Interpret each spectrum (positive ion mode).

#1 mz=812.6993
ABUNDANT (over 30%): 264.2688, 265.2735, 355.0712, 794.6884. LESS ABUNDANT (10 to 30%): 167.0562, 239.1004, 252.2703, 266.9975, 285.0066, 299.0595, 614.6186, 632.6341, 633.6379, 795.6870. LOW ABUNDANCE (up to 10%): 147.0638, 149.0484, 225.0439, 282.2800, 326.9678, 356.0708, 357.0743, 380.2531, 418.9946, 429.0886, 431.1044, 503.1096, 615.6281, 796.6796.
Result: Main product ions: 794.6884 C48H92NO7+, 632.6341 C42H82NO2+, 282.2800 C18H36NO+, 264.2688 C18H34N+. hexosylceramide; HexCer 18:1;O2/24:0; C48H93NO8; [M+H]+. Retention 9.4 min.

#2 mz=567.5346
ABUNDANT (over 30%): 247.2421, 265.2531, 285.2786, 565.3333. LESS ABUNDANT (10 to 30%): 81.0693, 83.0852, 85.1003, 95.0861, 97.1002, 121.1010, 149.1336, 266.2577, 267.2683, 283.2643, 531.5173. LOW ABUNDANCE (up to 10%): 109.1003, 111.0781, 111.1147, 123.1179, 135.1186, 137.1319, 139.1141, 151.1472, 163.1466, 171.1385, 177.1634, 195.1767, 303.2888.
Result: Fragment formulas: 285.2786 C18H37O2+, 267.2683 C18H35O+, 265.2531 C18H33O+, 247.2421 C18H31+, 95.0861 C7H11+, 83.0852 C6H11+. The ion is C36H71O4+. Likely class: Fatty Acyls. Retention 9.8 min.

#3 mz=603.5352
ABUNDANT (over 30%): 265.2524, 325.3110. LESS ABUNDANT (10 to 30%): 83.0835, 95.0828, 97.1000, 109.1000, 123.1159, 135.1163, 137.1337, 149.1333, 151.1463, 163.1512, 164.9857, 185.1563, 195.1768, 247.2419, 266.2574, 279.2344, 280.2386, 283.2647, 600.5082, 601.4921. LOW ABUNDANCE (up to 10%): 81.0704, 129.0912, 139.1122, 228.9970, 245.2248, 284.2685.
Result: Main product ions: 325.3110 C21H41O2+, 265.2524 C18H33O+, 247.2419 C18H31+, 135.1163 C10H15+. The ion is C39H71O4+. Retention 9.7 min.

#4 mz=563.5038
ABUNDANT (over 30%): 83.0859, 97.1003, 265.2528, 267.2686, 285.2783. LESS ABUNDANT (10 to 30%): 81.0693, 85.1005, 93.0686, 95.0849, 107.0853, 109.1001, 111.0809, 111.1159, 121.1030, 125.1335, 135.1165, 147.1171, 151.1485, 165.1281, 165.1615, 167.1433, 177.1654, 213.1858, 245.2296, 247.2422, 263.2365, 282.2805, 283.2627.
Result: The ion is C36H67O4+. Retention 9.8 min.

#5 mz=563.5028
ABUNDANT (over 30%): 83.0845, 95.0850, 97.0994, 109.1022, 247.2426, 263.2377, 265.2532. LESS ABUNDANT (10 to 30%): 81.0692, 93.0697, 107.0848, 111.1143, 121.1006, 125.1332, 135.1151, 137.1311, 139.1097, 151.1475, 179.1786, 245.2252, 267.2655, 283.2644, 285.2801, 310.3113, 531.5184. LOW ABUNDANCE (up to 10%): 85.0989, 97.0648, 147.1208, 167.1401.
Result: Fragments: 265.2532 C18H33O+, 263.2377 C18H31O+, 247.2426 C18H31+, 95.0850 C7H11+, 83.0845 C6H11+, 81.0692 C6H9+. The ion is C36H67O4+. Retention 9.8 min.

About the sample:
Species: Homo sapiens
Instrument: maXis
Run details: recent antibiotic use: <6 months; extract: ethanol extraction; material: stool; clinical group: rotavirus vaccine non-responder
Project: CMI - UVA Fecal Metabolomics 10.11.2018
Tags: CMI, GNPS, Fecal, Metabolomics
